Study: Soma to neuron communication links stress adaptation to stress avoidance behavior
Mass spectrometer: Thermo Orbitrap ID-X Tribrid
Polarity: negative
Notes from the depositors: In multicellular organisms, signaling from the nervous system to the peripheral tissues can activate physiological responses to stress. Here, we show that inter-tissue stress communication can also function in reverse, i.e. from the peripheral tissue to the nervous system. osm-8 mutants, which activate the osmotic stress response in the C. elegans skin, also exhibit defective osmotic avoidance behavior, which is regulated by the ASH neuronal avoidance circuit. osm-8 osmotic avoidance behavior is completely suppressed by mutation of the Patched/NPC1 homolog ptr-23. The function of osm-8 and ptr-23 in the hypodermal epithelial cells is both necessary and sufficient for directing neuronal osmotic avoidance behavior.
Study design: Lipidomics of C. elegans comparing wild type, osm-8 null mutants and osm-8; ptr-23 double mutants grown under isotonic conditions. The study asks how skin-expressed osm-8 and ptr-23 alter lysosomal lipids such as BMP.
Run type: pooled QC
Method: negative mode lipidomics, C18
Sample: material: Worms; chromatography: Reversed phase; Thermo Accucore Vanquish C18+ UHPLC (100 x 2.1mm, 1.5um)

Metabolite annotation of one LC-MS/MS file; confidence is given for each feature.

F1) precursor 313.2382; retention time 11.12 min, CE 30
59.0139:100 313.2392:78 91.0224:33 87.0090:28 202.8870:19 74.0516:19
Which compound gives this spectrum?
The ion is C18H33O4-.
Peak formulas, by exact mass: 59.0139 = C2H3O2-; 87.0090 = C3H3O3-; 313.2392 = C18H33O4- precursor

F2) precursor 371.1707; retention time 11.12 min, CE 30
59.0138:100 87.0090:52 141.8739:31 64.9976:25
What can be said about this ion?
The ion is C18H27O8-.
Peak formulas, by exact mass: 59.0138 = C2H3O2-; 87.0090 = C3H3O3-

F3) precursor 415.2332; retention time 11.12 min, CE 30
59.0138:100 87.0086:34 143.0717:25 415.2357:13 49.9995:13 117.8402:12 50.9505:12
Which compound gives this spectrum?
The ion is C21H35O8-.
Peak formulas, by exact mass: 59.0138 = C2H3O2-; 87.0086 = C3H3O3-; 143.0717 = C7H11O3-; 415.2357 = C21H35O8- precursor

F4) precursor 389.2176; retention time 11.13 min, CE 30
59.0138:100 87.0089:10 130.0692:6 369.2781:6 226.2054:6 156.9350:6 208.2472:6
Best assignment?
The ion is C19H33O8-.
Peak formulas, by exact mass: 59.0138 = C2H3O2-; 87.0089 = C3H3O3-

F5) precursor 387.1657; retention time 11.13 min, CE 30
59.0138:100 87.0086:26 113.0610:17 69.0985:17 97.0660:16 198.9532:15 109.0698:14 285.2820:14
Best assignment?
The ion is C18H27O9-.
Peak formulas, by exact mass: 59.0138 = C2H3O2-; 87.0086 = C3H3O3-; 97.0660 = C6H9O-; 113.0610 = C6H9O2-

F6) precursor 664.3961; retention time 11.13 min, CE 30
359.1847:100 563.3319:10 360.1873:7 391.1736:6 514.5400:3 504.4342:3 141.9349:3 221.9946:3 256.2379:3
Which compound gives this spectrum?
Unknown.

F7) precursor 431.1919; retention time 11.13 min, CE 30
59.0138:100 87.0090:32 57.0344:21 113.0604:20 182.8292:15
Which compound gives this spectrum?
The ion is C20H31O10-.
Peak formulas, by exact mass: 57.0344 = C3H5O-; 59.0138 = C2H3O2-; 87.0090 = C3H3O3-; 113.0604 = C6H9O2-

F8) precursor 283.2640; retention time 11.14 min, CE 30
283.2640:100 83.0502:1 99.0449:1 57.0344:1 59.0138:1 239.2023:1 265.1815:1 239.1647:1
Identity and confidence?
The ion is C18H35O2-. Class: Fatty Acyls. May be an in-source fragment.
Peak formulas, by exact mass: 57.0344 = C3H5O-; 59.0138 = C2H3O2-; 83.0502 = C5H7O-; 99.0449 = C5H7O2- (C13H28 lost); 239.2023 = C15H27O2- (C3H8 lost); 283.2640 = C18H35O2- precursor

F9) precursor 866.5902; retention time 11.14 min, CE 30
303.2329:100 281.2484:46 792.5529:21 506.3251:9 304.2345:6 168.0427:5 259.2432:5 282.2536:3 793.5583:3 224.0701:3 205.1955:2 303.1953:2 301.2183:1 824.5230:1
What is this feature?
PC 18:1_20:4, C46H82NO8P, [M+CH3COO]-; phosphatidylcholine by its class-specific fragments. Chain lengths come from the fragments; sn-positions and double-bond positions are open.
Peak formulas, by exact mass: 168.0427 = C4H11NO4P-; 259.2432 = C19H31-; 281.2484 = C18H33O2-; 303.2329 = C20H31O2-; 506.3251 = C25H49NO7P-; 792.5529 = C45H79NO8P- (C3H6O2 lost)

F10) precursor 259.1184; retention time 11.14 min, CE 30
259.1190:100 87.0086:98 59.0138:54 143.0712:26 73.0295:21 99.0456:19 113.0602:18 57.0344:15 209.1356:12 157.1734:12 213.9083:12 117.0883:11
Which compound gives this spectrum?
The ion is C12H19O6-.
Peak formulas, by exact mass: 57.0344 = C3H5O-; 59.0138 = C2H3O2-; 73.0295 = C3H5O2- (C9H14O4 lost); 87.0086 = C3H3O3- (C9H16O3 lost); 99.0456 = C5H7O2- (C7H12O4 lost); 113.0602 = C6H9O2- (C6H10O4 lost); 143.0712 = C7H11O3- (C5H8O3 lost); 259.1190 = C12H19O6- precursor

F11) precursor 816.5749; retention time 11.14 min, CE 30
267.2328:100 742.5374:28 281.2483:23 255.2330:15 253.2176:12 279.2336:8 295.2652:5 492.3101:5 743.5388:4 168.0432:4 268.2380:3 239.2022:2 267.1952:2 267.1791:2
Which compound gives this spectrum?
Level 3: PC 17:1_17:1 | C42H80NO8P | [M+CH3COO]-. Double-bond positions are not determined.
Peak formulas, by exact mass: 253.2176 = C16H29O2-; 255.2330 = C16H31O2-; 267.2328 = C17H31O2-; 279.2336 = C18H31O2-; 281.2483 = C18H33O2-; 492.3101 = C24H47NO7P-; 742.5374 = C41H77NO8P- (C3H6O2 lost)

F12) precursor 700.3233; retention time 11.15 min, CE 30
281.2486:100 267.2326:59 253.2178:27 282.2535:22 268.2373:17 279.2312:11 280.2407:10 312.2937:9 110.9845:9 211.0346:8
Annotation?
No confident match or formula.

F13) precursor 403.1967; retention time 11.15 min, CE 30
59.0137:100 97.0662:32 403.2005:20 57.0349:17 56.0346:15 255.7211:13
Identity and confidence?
The ion is C19H31O9-.
Peak formulas, by exact mass: 57.0349 = C3H5O-; 59.0137 = C2H3O2-; 97.0662 = C6H9O-; 403.2005 = C19H31O9- precursor

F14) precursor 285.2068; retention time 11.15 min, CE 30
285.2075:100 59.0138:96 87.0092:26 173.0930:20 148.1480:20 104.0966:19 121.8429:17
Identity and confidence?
The ion is C16H29O4-.
Peak formulas, by exact mass: 59.0138 = C2H3O2-; 87.0092 = C3H3O3- (C13H26O lost); 285.2075 = C16H29O4- precursor

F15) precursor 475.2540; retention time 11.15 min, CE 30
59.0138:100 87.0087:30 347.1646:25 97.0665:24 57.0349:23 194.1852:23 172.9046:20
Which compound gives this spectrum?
The ion is C23H39O10-.
Peak formulas, by exact mass: 57.0349 = C3H5O-; 59.0138 = C2H3O2-; 87.0087 = C3H3O3-; 97.0665 = C6H9O-

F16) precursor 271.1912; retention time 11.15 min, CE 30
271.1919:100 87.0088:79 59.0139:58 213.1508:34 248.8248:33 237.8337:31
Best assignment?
The ion is C15H27O4-.
Peak formulas, by exact mass: 59.0139 = C2H3O2-; 87.0088 = C3H3O3- (C12H24O lost); 271.1919 = C15H27O4- precursor

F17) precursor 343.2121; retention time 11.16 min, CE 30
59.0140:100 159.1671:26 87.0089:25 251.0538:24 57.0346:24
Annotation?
The ion is C18H31O6-.
Peak formulas, by exact mass: 57.0346 = C3H5O-; 59.0140 = C2H3O2-; 87.0089 = C3H3O3-

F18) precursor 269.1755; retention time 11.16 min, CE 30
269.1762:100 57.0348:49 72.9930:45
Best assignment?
The ion is C15H25O4-.
Peak formulas, by exact mass: 57.0348 = C3H5O-; 72.9930 = C2HO3- (C13H24O lost); 269.1762 = C15H25O4- precursor

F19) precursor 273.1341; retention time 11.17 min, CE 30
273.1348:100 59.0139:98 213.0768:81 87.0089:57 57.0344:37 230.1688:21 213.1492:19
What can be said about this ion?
The ion is C13H21O6-.
Peak formulas, by exact mass: 57.0344 = C3H5O-; 59.0139 = C2H3O2-; 87.0089 = C3H3O3- (C10H18O3 lost); 213.0768 = C10H13O5- (C3H8O lost); 273.1348 = C13H21O6- precursor

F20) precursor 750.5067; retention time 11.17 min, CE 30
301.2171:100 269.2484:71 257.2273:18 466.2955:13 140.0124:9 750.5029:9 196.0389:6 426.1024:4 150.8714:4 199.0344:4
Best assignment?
Fragments are those of a phosphatidylethanolamine. Mass fits PE 17:0_20:5, C42H74NO8P, as [M-H]-.
Peak formulas, by exact mass: 140.0124 = C2H7NO4P-; 196.0389 = C5H11NO5P-; 257.2273 = C19H29-; 269.2484 = C17H33O2-; 301.2171 = C20H29O2-; 750.5029 = C42H73NO8P- precursor

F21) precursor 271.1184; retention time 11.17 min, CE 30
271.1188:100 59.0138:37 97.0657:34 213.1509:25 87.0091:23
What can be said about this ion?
The ion is C13H19O6-.
Peak formulas, by exact mass: 59.0138 = C2H3O2-; 87.0091 = C3H3O3- (C10H16O3 lost); 97.0657 = C6H9O- (C7H10O5 lost); 271.1188 = C13H19O6- precursor

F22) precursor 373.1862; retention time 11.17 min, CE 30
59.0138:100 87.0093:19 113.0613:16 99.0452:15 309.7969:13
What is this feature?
The ion is C18H29O8-.
Peak formulas, by exact mass: 59.0138 = C2H3O2-; 87.0093 = C3H3O3-; 99.0452 = C5H7O2-; 113.0613 = C6H9O2-

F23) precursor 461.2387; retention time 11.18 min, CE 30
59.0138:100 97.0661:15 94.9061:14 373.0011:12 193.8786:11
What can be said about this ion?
The ion is C22H37O10-.
Peak formulas, by exact mass: 59.0138 = C2H3O2-; 97.0661 = C6H9O-

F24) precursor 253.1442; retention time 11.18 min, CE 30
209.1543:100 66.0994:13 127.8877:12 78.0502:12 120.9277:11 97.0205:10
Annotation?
Ion C14H21O4-, likely [M-H]- of C14H22O4; structure open.
Ranked candidates for C14H22O4 [M-H]-: C=C1C(=O)OC(CCCCCCCC)C1C(=O)O 0.26; 4-methyl-2-octyl-5-oxo-2H-furan-3-carboxylic acid, CCCCCCCCC1OC(=O)C(C)=C1C(=O)O 0.03; none of these 0.71
Peak formulas, by exact mass: 209.1543 = C13H21O2- (CO2 lost)

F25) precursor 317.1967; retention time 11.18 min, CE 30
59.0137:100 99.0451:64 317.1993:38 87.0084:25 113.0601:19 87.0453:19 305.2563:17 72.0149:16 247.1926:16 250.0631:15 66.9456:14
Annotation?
The ion is C16H29O6-.
Peak formulas, by exact mass: 59.0137 = C2H3O2-; 87.0084 = C3H3O3-; 87.0453 = C4H7O2-; 99.0451 = C5H7O2-; 113.0601 = C6H9O2-; 317.1993 = C16H29O6- precursor

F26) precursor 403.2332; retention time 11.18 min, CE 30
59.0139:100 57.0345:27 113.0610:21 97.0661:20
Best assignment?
The ion is C20H35O8-.
Peak formulas, by exact mass: 57.0345 = C3H5O-; 59.0139 = C2H3O2-; 97.0661 = C6H9O-; 113.0610 = C6H9O2-

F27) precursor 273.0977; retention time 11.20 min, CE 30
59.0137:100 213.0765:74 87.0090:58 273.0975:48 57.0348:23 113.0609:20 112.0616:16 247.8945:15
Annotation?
The ion is C12H17O7-.
Peak formulas, by exact mass: 57.0348 = C3H5O-; 59.0137 = C2H3O2-; 87.0090 = C3H3O3- (C9H14O4 lost); 113.0609 = C6H9O2- (C6H8O5 lost); 213.0765 = C10H13O5- (C2H4O2 lost); 273.0975 = C12H17O7- precursor

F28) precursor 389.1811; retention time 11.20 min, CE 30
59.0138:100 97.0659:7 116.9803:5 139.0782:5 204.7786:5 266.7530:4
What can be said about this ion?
The ion is C18H29O9-.
Peak formulas, by exact mass: 59.0138 = C2H3O2-; 97.0659 = C6H9O-

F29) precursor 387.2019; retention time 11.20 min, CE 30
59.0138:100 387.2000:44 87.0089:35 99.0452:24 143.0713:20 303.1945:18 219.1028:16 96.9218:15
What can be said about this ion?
The ion is C19H31O8-.
Peak formulas, by exact mass: 59.0138 = C2H3O2-; 87.0089 = C3H3O3-; 99.0452 = C5H7O2-; 143.0713 = C7H11O3-; 387.2000 = C19H31O8- precursor

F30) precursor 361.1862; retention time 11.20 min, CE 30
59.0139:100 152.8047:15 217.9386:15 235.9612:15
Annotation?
The ion is C17H29O8-.
Peak formulas, by exact mass: 59.0139 = C2H3O2-

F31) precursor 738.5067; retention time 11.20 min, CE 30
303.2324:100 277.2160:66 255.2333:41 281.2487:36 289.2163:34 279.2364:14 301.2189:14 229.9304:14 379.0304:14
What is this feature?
Ion C41H73NO8P-, likely [M-H]- of C41H74NO8P; structure open. Class: Glycerophospholipids.
Peak formulas, by exact mass: 255.2333 = C16H31O2-; 281.2487 = C18H33O2-; 289.2163 = C19H29O2-; 303.2324 = C20H31O2-

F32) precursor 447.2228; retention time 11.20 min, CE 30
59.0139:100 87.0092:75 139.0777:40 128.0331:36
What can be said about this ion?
The ion is C21H35O10-.
Peak formulas, by exact mass: 59.0139 = C2H3O2-; 87.0092 = C3H3O3-

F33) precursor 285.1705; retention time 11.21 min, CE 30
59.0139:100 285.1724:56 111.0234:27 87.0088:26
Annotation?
The ion is C15H25O5-.
Peak formulas, by exact mass: 59.0139 = C2H3O2-; 87.0088 = C3H3O3- (C12H22O2 lost); 285.1724 = C15H25O5- precursor
